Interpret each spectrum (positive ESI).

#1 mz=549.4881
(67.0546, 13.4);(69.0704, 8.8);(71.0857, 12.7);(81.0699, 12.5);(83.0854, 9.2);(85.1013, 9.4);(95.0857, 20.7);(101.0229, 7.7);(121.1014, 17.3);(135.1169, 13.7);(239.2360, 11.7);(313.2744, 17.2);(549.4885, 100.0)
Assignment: Ion formula probably C35H65O4+.
Fragment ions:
  549.4885 precursor
  313.2744 C19H37O3+
  135.1169 C10H15+
  121.1014 C9H13+
  101.0229 C4H5O3+
  95.0857 C7H11+
  85.1013 C6H13+
  83.0854 C6H11+
  81.0699 C6H9+
  71.0857 C5H11+
  69.0704 C5H9+
  67.0546 C5H7+

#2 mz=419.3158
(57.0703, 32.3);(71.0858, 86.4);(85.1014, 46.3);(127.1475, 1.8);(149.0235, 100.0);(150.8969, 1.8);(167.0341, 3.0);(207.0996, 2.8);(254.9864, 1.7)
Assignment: The ion is best explained as C26H43O4+.
Fragment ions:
  149.0235 C8H5O3+
  85.1014 C6H13+
  71.0858 C5H11+
  57.0703 C4H9+

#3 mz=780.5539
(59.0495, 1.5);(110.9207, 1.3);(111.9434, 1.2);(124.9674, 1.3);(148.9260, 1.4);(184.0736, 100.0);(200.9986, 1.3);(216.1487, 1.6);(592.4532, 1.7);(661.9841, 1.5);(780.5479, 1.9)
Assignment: Fragments are those of a phosphatidylcholine. Mass fits PC 36:5, C44H78NO8P, as [M+H]+. Sum composition; the individual chains are not resolved.
Fragment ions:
  780.5479 precursor
  184.0736 C5H15NO4P+

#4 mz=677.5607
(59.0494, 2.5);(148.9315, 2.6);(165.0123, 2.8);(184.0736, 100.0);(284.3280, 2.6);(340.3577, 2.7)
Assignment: sphingomyelin; SM 32:0;O2; C37H77N2O6P; [M+H]+. Sum composition; the individual chains are not resolved.
Fragment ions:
  184.0736 C5H15NO4P+

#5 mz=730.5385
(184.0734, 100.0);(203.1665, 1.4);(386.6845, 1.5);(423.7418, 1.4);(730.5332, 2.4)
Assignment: C40H77NO8P+; most likely C40H76NO8P as [M+H]+. No structure assigned. Likely class: Glycerophospholipids.
Fragment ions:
  730.5332 precursor
  184.0734 C5H15NO4P+

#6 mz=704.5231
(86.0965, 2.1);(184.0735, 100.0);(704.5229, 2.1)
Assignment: Lipid PC 30:1 (C38H74NO8P, [M+H]+); chains and positions are not fixed.
Fragment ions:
  704.5229 precursor
  184.0735 C5H15NO4P+

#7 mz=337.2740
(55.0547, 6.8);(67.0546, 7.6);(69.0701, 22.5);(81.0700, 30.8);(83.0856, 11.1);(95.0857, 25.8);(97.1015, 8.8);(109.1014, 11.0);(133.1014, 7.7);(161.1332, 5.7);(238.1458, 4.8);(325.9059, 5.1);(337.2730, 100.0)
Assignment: Composition C21H37O3+; not identified further.
Fragment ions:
  337.2730 precursor
  161.1332 C12H17+
  133.1014 C10H13+
  109.1014 C8H13+
  97.1015 C7H13+
  95.0857 C7H11+
  83.0856 C6H11+
  81.0700 C6H9+
  69.0701 C5H9+
  67.0546 C5H7+
  55.0547 C4H7+

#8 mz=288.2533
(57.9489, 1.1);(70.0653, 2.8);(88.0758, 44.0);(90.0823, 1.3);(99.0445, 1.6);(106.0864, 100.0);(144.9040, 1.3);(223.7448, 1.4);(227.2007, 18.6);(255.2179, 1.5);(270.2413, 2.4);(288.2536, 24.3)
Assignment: Lauryl diethanolamide, C16H33NO3, [M+H]+, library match (level 2). SMILES C(CCCCC)CCCCCC(=O)N(CCO)CCO Branching and double-bond position are not determined by this spectrum. Compound class: Fatty Acyls.
Fragment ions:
  288.2536 precursor
  227.2007 C14H27O2+ (loss of C2H7NO)
  106.0864 C4H12NO2+
  88.0758 C4H10NO+
  70.0653 C4H8N+

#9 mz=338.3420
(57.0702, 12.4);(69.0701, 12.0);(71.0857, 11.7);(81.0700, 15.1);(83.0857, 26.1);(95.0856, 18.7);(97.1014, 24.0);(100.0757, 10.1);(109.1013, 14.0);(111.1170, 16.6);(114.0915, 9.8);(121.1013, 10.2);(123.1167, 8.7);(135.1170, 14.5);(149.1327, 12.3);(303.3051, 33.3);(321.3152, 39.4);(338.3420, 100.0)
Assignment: [M+H]+ of FA 22:1 amide, C22H43NO; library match, given at the level the spectrum supports. The chain is known only by its carbons and double bonds. (fatty acid amide).
Fragment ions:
  338.3420 precursor
  321.3152 C22H41O+ (loss of NH3)
  303.3051 C22H39+ (loss of H2O + NH3)
  149.1327 C11H17+
  135.1170 C10H15+
  123.1167 C9H15+
  121.1013 C9H13+
  114.0915 C6H12NO+
  111.1170 C8H15+
  109.1013 C8H13+
  100.0757 C5H10NO+
  97.1014 C7H13+
  95.0856 C7H11+
  83.0857 C6H11+
  81.0700 C6H9+
  71.0857 C5H11+
  69.0701 C5H9+
  57.0702 C4H9+

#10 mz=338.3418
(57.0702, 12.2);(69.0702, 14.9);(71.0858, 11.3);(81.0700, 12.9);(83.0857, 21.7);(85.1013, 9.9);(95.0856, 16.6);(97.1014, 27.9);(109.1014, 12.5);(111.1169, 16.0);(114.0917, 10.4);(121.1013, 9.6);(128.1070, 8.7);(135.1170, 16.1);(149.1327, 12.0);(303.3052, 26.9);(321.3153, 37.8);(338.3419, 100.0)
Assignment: C22H43NO, seen as [M+H]+: FA 22:1 amide. Double-bond position and branching are not determined.
Fragment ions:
  338.3419 precursor
  321.3153 C22H41O+ (loss of NH3)
  303.3052 C22H39+ (loss of H2O + NH3)
  149.1327 C11H17+
  135.1170 C10H15+
  128.1070 C7H14NO+
  121.1013 C9H13+
  114.0917 C6H12NO+
  111.1169 C8H15+
  109.1014 C8H13+
  97.1014 C7H13+
  95.0856 C7H11+
  85.1013 C6H13+
  83.0857 C6H11+
  81.0700 C6H9+
  71.0858 C5H11+
  69.0702 C5H9+
  57.0702 C4H9+

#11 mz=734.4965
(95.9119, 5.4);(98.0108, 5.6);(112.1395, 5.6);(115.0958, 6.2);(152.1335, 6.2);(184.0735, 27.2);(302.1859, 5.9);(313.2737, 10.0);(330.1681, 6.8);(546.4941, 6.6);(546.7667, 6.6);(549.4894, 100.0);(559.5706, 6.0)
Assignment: Fragments are those of a phosphatidylserine. Mass fits PS 32:1, C38H72NO10P, as [M+H]+.
Fragment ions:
  549.4894 C35H65O4+
  330.1681 C12H29NO7P+
  313.2737 C19H37O3+

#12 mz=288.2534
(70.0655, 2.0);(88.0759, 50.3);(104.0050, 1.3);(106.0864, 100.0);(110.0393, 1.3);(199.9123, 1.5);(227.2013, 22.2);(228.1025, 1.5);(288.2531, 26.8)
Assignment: Lauryl diethanolamide, CCCCCCCCCCCC(=O)N(CCO)CCO or a close isomer (C16H33NO3, [M+H]+). Likely class: Fatty Acyls.
Ranked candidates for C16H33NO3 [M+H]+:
  Lauryl diethanolamide, CCCCCCCCCCCC(=O)N(CCO)CCO, p=0.16
  something else, p=0.84
Fragment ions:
  288.2531 precursor
  227.2013 C14H27O2+ (loss of C2H7NO)
  106.0864 C4H12NO2+
  88.0759 C4H10NO+

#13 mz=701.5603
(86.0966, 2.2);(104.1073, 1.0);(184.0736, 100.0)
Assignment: Lipid SM 34:2;O2 (C39H77N2O6P, [M+H]+); chains and positions are not fixed.
Fragment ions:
  184.0736 C5H15NO4P+

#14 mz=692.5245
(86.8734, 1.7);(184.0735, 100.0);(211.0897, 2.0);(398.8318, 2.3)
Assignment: Lipid PC 29:0 (C37H74NO8P, [M+H]+); chains and positions are not fixed.
Fragment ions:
  184.0735 C5H15NO4P+

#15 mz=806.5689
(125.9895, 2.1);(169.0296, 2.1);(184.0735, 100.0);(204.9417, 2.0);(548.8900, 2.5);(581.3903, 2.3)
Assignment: Fragments are those of a phosphatidylcholine. Mass fits PC 38:6, C46H80NO8P, as [M+H]+.
Fragment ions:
  184.0735 C5H15NO4P+

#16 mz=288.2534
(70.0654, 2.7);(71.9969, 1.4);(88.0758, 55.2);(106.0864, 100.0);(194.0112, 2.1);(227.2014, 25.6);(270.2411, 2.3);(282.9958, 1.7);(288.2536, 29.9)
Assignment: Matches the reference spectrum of Lauryl diethanolamide. Formula C16H33NO3, ion [M+H]+, structure CCCCCCCCCCCC(=O)N(CCO)CCO. Chain isomers are possible. Belongs to Lipids and lipid-like molecules / Fatty Acyls.
Fragment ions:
  288.2536 precursor
  227.2014 C14H27O2+ (loss of C2H7NO)
  106.0864 C4H12NO2+
  88.0758 C4H10NO+
  70.0654 C4H8N+

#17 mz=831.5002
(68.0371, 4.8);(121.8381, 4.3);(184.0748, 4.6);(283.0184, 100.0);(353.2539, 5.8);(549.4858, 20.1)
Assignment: C41H77NaO13P+; most likely C41H77O13P as [M+Na]+. No structure assigned.
Fragment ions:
  549.4858 C33H66NaO4+
  353.2539 C17H37O7+
  283.0184 C6H13NaO9P+

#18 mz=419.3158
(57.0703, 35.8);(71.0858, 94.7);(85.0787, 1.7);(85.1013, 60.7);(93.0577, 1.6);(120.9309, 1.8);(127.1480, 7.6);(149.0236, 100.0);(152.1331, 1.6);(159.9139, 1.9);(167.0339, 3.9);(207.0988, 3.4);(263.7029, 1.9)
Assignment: Level 4: C26H43O4+.
Fragment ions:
  149.0236 C8H5O3+
  127.1480 C9H19+
  85.1013 C6H13+
  71.0858 C5H11+
  57.0703 C4H9+

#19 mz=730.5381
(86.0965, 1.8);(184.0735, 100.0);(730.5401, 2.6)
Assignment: Composition C40H77NO8P+; not identified further. Likely class: Glycerophospholipids.
Fragment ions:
  730.5401 precursor
  184.0735 C5H15NO4P+

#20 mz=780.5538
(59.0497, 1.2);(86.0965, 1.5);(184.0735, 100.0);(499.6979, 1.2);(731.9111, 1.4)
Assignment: Lipid: PC 36:5 (C44H78NO8P, [M+H]+). Sum composition; the individual chains are not resolved.
Fragment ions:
  184.0735 C5H15NO4P+

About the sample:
Species: Homo sapiens
Mass spectrometer: Thermo Q Exactive Orbitrap
Material: LNCaP AI cells
Extract: butanol-methanol (1:1)
Method: positive polarity, reversed-phase C18
Strain: LNCaP AI
Run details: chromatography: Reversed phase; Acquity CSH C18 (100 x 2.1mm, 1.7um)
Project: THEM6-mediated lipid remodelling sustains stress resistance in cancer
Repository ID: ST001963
